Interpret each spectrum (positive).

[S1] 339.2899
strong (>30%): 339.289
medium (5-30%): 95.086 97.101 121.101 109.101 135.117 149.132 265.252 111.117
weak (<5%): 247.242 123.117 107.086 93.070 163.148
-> Lipid MG 18:1 (C21H40O4, [M+H-H2O]+), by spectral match. The chain is known only by its carbons and double bonds. Retention time: 42.8 min.
Peak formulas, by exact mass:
  339.289: C21H39O3+ (precursor)
  265.252: C18H33O+
  247.242: C18H31+
  163.148: C12H19+
  149.132: C11H17+
  135.117: C10H15+
  123.117: C9H15+
  121.101: C9H13+
  111.117: C8H15+
  109.101: C8H13+
  107.086: C8H11+
  97.101: C7H13+
  95.086: C7H11+
  93.070: C7H9+

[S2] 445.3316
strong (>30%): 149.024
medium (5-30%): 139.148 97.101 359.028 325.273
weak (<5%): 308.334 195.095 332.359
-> Ion formula C28H45O4+; adduct and structure open. Estimated probability 0.90. Retention time: 39.9 min.
Candidates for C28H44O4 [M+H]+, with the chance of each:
  CCCCCCC=CCCOC(=O)c1ccccc1C(=O)OCCCCCCCCCC (in silico), p=0.12
  CC1CCC(C(C)C)C(OC(=O)C2=CCC(C(=O)OC3CC(C)CCC3C(C)C)=CC2)C1, p=0.04
  other, p=0.84
Peak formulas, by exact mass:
  325.273: C20H37O3+
  149.024: C8H5O3+
  139.148: C10H19+
  97.101: C7H13+

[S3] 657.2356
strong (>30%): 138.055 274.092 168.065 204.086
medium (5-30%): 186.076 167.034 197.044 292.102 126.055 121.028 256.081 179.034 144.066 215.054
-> [M+H-H2O]+ of 3'-SLN (C25H42N2O19); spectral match. CC(=O)NC1C(O)OC(CO)C(OC2OC(CO)C(O)C(OC3(C(=O)O)CC(O)C(NC(C)=O)C(C(O)C(O)CO)O3)C2O)C1O Could also be 6'-SLN (CC(=O)NC1C(O)OC(CO)C(OC2OC(COC3(C(=O)O)CC(O)C(NC(C)=O)C(C(O)C(O)CO)O3)C(O)C(O)C2O)C1O). Retention time: 35.6 min.
Peak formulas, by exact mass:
  292.102: C11H18NO8+
  274.092: C11H16NO7+
  256.081: C11H14NO6+
  215.054: C9H11O6+
  204.086: C8H14NO5+
  197.044: C9H9O5+
  186.076: C8H12NO4+
  179.034: C9H7O4+
  168.065: C8H10NO3+
  167.034: C8H7O4+
  144.066: C6H10NO3+
  138.055: C7H8NO2+
  126.055: C6H8NO2+
  121.028: C7H5O2+

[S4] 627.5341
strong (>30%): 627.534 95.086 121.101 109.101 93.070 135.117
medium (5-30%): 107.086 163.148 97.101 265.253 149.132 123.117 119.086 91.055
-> Likely formula C41H72O5 ([M+H-H2O]+, ion C41H71O4+). Estimated probability 0.99. Retention time: 42.9 min.
Peak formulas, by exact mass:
  627.534: C41H71O4+ (precursor)
  265.253: C18H33O+
  163.148: C12H19+
  149.132: C11H17+
  135.117: C10H15+
  123.117: C9H15+
  121.101: C9H13+
  119.086: C9H11+
  109.101: C8H13+
  107.086: C8H11+
  97.101: C7H13+
  95.086: C7H11+
  93.070: C7H9+
  91.055: C7H7+

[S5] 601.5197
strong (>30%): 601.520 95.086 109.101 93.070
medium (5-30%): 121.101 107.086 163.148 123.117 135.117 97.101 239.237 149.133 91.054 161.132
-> Likely formula C39H70O5 ([M+H-H2O]+, ion C39H69O4+). Estimated probability 0.96. Retention time: 42.6 min.
Peak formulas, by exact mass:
  601.520: C39H69O4+ (precursor)
  239.237: C16H31O+
  163.148: C12H19+
  161.132: C12H17+
  149.133: C11H17+
  135.117: C10H15+
  123.117: C9H15+
  121.101: C9H13+
  109.101: C8H13+
  107.086: C8H11+
  97.101: C7H13+
  95.086: C7H11+
  93.070: C7H9+
  91.054: C7H7+

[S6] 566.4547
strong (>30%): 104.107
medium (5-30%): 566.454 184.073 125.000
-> Ion formula C30H65NO6P+; adduct and structure open. Class: Glycerophospholipids. Estimated probability 1.00. Retention time: 38.8 min.
Peak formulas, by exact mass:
  566.454: C30H65NO6P+ (precursor)
  184.073: C5H15NO4P+
  125.000: C2H6O4P+
  104.107: C5H14NO+

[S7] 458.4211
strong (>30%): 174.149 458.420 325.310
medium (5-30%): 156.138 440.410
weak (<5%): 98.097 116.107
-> Likely formula C27H55NO4 ([M+H]+, ion C27H56NO4+). Estimated probability 0.94. Retention time: 39.4 min.
Candidates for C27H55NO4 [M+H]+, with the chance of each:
  CCCCCCCCCCCCCCCCCC(=O)OC(C)CN(CC(C)O)CC(C)O (in silico), p=0.10
  other, p=0.90
Peak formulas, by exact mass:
  458.420: C27H56NO4+ (precursor)
  440.410: C27H54NO3+
  325.310: C21H41O2+
  174.149: C9H20NO2+
  156.138: C9H18NO+

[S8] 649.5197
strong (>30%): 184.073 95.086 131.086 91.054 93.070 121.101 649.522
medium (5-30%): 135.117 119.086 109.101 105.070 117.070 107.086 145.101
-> Level 4: C43H69O4+. Retention time: 39.5 min.
Peak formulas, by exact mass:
  649.522: C43H69O4+ (precursor)
  184.073: C9H12O4+•
  145.101: C11H13+
  135.117: C10H15+
  131.086: C10H11+
  121.101: C9H13+
  119.086: C9H11+
  117.070: C9H9+
  109.101: C8H13+
  107.086: C8H11+
  105.070: C8H9+
  95.086: C7H11+
  93.070: C7H9+
  91.054: C7H7+

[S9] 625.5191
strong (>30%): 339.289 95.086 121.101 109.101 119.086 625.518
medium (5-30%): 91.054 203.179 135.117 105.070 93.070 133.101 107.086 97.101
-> Likely formula C41H70O5 ([M+H-H2O]+, ion C41H69O4+). Estimated probability 0.98. Retention time: 42.0 min.
Peak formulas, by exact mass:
  625.518: C41H69O4+ (precursor)
  339.289: C21H39O3+
  203.179: C15H23+
  135.117: C10H15+
  133.101: C10H13+
  121.101: C9H13+
  119.086: C9H11+
  109.101: C8H13+
  107.086: C8H11+
  105.070: C8H9+
  97.101: C7H13+
  95.086: C7H11+
  93.070: C7H9+
  91.054: C7H7+

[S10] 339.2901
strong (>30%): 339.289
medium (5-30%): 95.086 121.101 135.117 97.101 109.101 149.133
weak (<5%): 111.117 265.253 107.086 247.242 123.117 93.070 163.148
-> C21H40O4, seen as [M+H-H2O]+: MG 18:1. Retention time: 39.0 min.
Peak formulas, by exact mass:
  339.289: C21H39O3+ (precursor)
  265.253: C18H33O+
  247.242: C18H31+
  163.148: C12H19+
  149.133: C11H17+
  135.117: C10H15+
  123.117: C9H15+
  121.101: C9H13+
  111.117: C8H15+
  109.101: C8H13+
  107.086: C8H11+
  97.101: C7H13+
  95.086: C7H11+
  93.070: C7H9+

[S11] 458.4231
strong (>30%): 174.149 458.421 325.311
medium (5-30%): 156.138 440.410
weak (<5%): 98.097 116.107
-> Likely formula C27H55NO4 ([M+H]+, ion C27H56NO4+). Class: Fatty Acyls. Estimated probability 0.94. Retention time: 40.5 min.
Candidates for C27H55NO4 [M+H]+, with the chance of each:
  CCCCCCCCCCCCCCCCCC(=O)OC(C)CN(CC(C)O)CC(C)O (in silico), p=0.10
  other, p=0.90
Peak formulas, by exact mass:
  458.421: C27H56NO4+ (precursor)
  440.410: C27H54NO3+
  325.311: C21H41O2+
  174.149: C9H20NO2+
  156.138: C9H18NO+

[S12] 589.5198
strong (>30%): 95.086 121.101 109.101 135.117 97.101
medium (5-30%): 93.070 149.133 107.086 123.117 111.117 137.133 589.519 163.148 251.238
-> Likely formula C38H70O5 ([M+H-H2O]+, ion C38H69O4+). Estimated probability 0.94. Retention time: 42.4 min.
Peak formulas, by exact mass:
  589.519: C38H69O4+ (precursor)
  251.238: C17H31O+
  163.148: C12H19+
  149.133: C11H17+
  137.133: C10H17+
  135.117: C10H15+
  123.117: C9H15+
  121.101: C9H13+
  111.117: C8H15+
  109.101: C8H13+
  107.086: C8H11+
  97.101: C7H13+
  95.086: C7H11+
  93.070: C7H9+

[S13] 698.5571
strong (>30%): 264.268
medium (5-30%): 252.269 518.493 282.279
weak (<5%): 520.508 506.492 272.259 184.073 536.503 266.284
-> [M+H]+ of HexCer 18:1;O2/16:1, C40H75NO8 (rule-based lipid annotation). Double-bond positions are not determined. Retention time: 35.8 min.
Peak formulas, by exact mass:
  520.508: C34H66NO2+
  518.493: C34H64NO2+
  506.492: C33H64NO2+
  282.279: C18H36NO+
  264.268: C18H34N+
  252.269: C17H34N+

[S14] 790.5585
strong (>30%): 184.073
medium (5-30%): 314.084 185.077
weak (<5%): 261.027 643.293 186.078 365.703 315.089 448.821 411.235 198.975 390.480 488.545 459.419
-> Likely formula C42H80NO10P ([M+H]+, ion C42H81NO10P+). Estimated probability 0.90. Retention time: 35.8 min.
Peak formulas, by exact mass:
  184.073: C5H15NO4P+

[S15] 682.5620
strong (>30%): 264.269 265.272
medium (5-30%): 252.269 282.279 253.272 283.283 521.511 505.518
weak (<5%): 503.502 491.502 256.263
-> Likely formula C40H77NO8 ([M+H-H2O]+, ion C40H76NO7+). Class: Sphingolipids. Estimated probability 0.91. Retention time: 36.8 min.
Peak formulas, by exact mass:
  282.279: C18H36NO+
  264.269: C18H34N+
  252.269: C17H34N+

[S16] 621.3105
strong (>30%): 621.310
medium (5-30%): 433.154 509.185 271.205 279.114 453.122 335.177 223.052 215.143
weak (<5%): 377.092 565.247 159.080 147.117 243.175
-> Likely formula C33H50O7P2 ([M+H]+, ion C33H51O7P2+). Class: Benzene and substituted derivatives. Estimated probability 0.96. Retention time: 37.2 min.
Candidates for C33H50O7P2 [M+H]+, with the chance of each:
  CC(C)(C)c1ccc(OP2OCC3(CO2)COP(=O)(Oc2ccc(C(C)(C)C)cc2C(C)(C)C)OC3)c(C(C)(C)C)c1, p=0.30
  CC(C)(C)c1ccc(OP2(=O)OCC3(CO2)COP(=O)(c2ccc(C(C)(C)C)cc2C(C)(C)C)OC3)c(C(C)(C)C)c1 (in silico), p=0.04
  other, p=0.66
Peak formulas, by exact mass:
  621.310: C33H51O7P2+ (precursor)
  565.247: C29H43O7P2+
  509.185: C25H35O7P2+
  453.122: C21H27O7P2+
  433.154: C19H31O7P2+
  377.092: C15H23O7P2+
  335.177: C19H28O3P+
  279.114: C15H20O3P+
  271.205: C19H27O+
  243.175: C17H23O+
  223.052: C11H12O3P+
  215.143: C15H19O+
  159.080: C11H11O+
  147.117: C11H15+

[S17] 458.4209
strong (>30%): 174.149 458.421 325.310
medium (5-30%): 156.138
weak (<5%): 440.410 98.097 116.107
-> Likely formula C27H55NO4 ([M+H]+, ion C27H56NO4+). Class: Fatty Acyls. Estimated probability 0.94. Retention time: 38.3 min.
Candidates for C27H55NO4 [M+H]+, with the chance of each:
  CCCCCCCCCCCCCCCCCC(=O)OC(C)CN(CC(C)O)CC(C)O (in silico), p=0.10
  other, p=0.90
Peak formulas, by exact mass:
  458.421: C27H56NO4+ (precursor)
  440.410: C27H54NO3+
  325.310: C21H41O2+
  174.149: C9H20NO2+
  156.138: C9H18NO+

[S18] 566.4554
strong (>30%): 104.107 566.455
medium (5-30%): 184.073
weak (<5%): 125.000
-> Ion formula C30H65NO6P+; adduct and structure open. Estimated probability 1.00. Retention time: 39.9 min.
Peak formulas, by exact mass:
  566.455: C30H65NO6P+ (precursor)
  184.073: C5H15NO4P+
  125.000: C2H6O4P+
  104.107: C5H14NO+

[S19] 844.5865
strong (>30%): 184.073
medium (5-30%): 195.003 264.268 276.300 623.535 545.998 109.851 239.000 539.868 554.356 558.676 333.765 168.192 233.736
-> Level 4: C49H83NO8P+. Retention time: 40.9 min.
Peak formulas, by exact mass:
  264.268: C18H34N+
  184.073: C5H15NO4P+

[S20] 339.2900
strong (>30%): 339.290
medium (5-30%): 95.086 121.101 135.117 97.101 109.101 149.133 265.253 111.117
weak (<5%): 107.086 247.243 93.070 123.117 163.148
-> Lipid MG 18:1 (C21H40O4, [M+H-H2O]+), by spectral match. Retention time: 43.9 min.
Peak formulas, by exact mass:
  339.290: C21H39O3+ (precursor)
  265.253: C18H33O+
  247.243: C18H31+
  163.148: C12H19+
  149.133: C11H17+
  135.117: C10H15+
  123.117: C9H15+
  121.101: C9H13+
  111.117: C8H15+
  109.101: C8H13+
  107.086: C8H11+
  97.101: C7H13+
  95.086: C7H11+
  93.070: C7H9+

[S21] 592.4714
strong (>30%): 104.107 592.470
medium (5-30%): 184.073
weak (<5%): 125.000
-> Lipid LPC O-24:1 (C32H66NO6P, [M+H]+); chains and positions are not fixed. Estimated probability 0.94. Retention time: 39.5 min.
Peak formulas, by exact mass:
  592.470: C32H67NO6P+ (precursor)
  184.073: C5H15NO4P+
  104.107: C5H14NO+

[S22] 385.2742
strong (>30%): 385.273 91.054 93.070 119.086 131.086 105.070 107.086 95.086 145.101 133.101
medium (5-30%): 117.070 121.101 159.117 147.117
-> Ion formula C25H37O3+; adduct and structure open. Estimated probability 1.00. Retention time: 36.8 min.
Peak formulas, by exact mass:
  385.273: C25H37O3+ (precursor)
  159.117: C12H15+
  147.117: C11H15+
  145.101: C11H13+
  133.101: C10H13+
  131.086: C10H11+
  121.101: C9H13+
  119.086: C9H11+
  117.070: C9H9+
  107.086: C8H11+
  105.070: C8H9+
  95.086: C7H11+
  93.070: C7H9+
  91.054: C7H7+

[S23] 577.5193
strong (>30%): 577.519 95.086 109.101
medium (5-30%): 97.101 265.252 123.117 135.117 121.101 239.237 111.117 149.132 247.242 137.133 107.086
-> Ion formula C37H69O4+; adduct and structure open. Estimated probability 1.00. Retention time: 44.5 min.
Peak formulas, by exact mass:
  577.519: C37H69O4+ (precursor)
  265.252: C18H33O+
  247.242: C18H31+
  239.237: C16H31O+
  149.132: C11H17+
  137.133: C10H17+
  135.117: C10H15+
  123.117: C9H15+
  121.101: C9H13+
  111.117: C8H15+
  109.101: C8H13+
  107.086: C8H11+
  97.101: C7H13+
  95.086: C7H11+

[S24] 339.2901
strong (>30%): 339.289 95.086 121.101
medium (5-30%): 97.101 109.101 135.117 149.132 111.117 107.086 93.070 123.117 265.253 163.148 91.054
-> Ion formula C21H39O3+; adduct and structure open. Estimated probability 1.00. Retention time: 38.0 min.
Peak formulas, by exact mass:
  339.289: C21H39O3+ (precursor)
  265.253: C18H33O+
  163.148: C12H19+
  149.132: C11H17+
  135.117: C10H15+
  123.117: C9H15+
  121.101: C9H13+
  111.117: C8H15+
  109.101: C8H13+
  107.086: C8H11+
  97.101: C7H13+
  95.086: C7H11+
  93.070: C7H9+
  91.054: C7H7+

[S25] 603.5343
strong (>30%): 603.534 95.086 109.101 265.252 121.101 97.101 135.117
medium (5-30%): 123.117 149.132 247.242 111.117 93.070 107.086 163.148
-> Likely formula C39H72O5 ([M+H-H2O]+, ion C39H71O4+). Estimated probability 0.96. Retention time: 45.3 min.
Peak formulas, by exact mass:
  603.534: C39H71O4+ (precursor)
  265.252: C18H33O+
  247.242: C18H31+
  163.148: C12H19+
  149.132: C11H17+
  135.117: C10H15+
  123.117: C9H15+
  121.101: C9H13+
  111.117: C8H15+
  109.101: C8H13+
  107.086: C8H11+
  97.101: C7H13+
  95.086: C7H11+
  93.070: C7H9+

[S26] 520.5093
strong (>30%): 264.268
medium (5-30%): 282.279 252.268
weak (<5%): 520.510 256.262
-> Level 3: Cer 18:1;O2/16:0 | C34H67NO3 | [M+H-H2O]+. Retention time: 37.0 min.
Peak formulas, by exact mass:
  520.510: C34H66NO2+ (precursor)
  282.279: C18H36NO+
  264.268: C18H34N+
  252.268: C17H34N+

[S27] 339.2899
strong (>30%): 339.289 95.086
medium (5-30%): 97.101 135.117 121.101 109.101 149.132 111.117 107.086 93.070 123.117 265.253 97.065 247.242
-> Ion formula C21H39O3+; adduct and structure open. Estimated probability 1.00. Retention time: 36.5 min.
Peak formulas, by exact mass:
  339.289: C21H39O3+ (precursor)
  265.253: C18H33O+
  247.242: C18H31+
  149.132: C11H17+
  135.117: C10H15+
  123.117: C9H15+
  121.101: C9H13+
  111.117: C8H15+
  109.101: C8H13+
  107.086: C8H11+
  97.101: C7H13+
  97.065: C6H9O+
  95.086: C7H11+
  93.070: C7H9+

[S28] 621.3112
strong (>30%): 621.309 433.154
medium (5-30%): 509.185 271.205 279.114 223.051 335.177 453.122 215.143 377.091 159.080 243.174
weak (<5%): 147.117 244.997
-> Likely formula C33H50O7P2 ([M+H]+, ion C33H51O7P2+). Estimated probability 0.96. Retention time: 39.3 min.
Candidates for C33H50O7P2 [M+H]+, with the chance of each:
  CC(C)(C)c1ccc(OP2OCC3(CO2)COP(=O)(Oc2ccc(C(C)(C)C)cc2C(C)(C)C)OC3)c(C(C)(C)C)c1, p=0.30
  CC(C)(C)c1ccc(OP2(=O)OCC3(CO2)COP(=O)(c2ccc(C(C)(C)C)cc2C(C)(C)C)OC3)c(C(C)(C)C)c1 (in silico), p=0.04
  other, p=0.66
Peak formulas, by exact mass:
  621.309: C33H51O7P2+ (precursor)
  509.185: C25H35O7P2+
  453.122: C21H27O7P2+
  433.154: C19H31O7P2+
  377.091: C15H23O7P2+
  335.177: C19H28O3P+
  279.114: C15H20O3P+
  271.205: C19H27O+
  244.997: C5H11O7P2+
  243.174: C17H23O+
  223.051: C11H12O3P+
  215.143: C15H19O+
  159.080: C11H11O+
  147.117: C11H15+

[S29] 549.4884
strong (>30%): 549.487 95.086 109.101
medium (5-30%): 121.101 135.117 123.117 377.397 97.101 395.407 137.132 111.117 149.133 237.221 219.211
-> Likely formula C35H66O5 ([M+H-H2O]+, ion C35H65O4+). Estimated probability 0.90. Retention time: 39.3 min.
Peak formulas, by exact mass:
  549.487: C35H65O4+ (precursor)
  237.221: C16H29O+
  219.211: C16H27+
  149.133: C11H17+
  137.132: C10H17+
  135.117: C10H15+
  123.117: C9H15+
  121.101: C9H13+
  111.117: C8H15+
  109.101: C8H13+
  97.101: C7H13+
  95.086: C7H11+

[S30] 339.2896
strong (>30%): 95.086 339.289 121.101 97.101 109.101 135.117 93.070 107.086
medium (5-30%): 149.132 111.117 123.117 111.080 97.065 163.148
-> Ion formula C21H39O3+; adduct and structure open. Estimated probability 1.00. Retention time: 45.0 min.
Peak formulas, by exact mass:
  339.289: C21H39O3+ (precursor)
  163.148: C12H19+
  149.132: C11H17+
  135.117: C10H15+
  123.117: C9H15+
  121.101: C9H13+
  111.117: C8H15+
  111.080: C7H11O+
  109.101: C8H13+
  107.086: C8H11+
  97.101: C7H13+
  97.065: C6H9O+
  95.086: C7H11+
  93.070: C7H9+

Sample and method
Species: Homo sapiens
Mass spectrometer: LTQ Orbitrap Velos
Method: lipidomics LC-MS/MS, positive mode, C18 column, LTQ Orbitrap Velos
Treatment: mock infection
Strain: Calu-3
Extract: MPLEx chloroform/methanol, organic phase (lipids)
Time: 24 h
Material: cultured lung cells, lipid extract
Study: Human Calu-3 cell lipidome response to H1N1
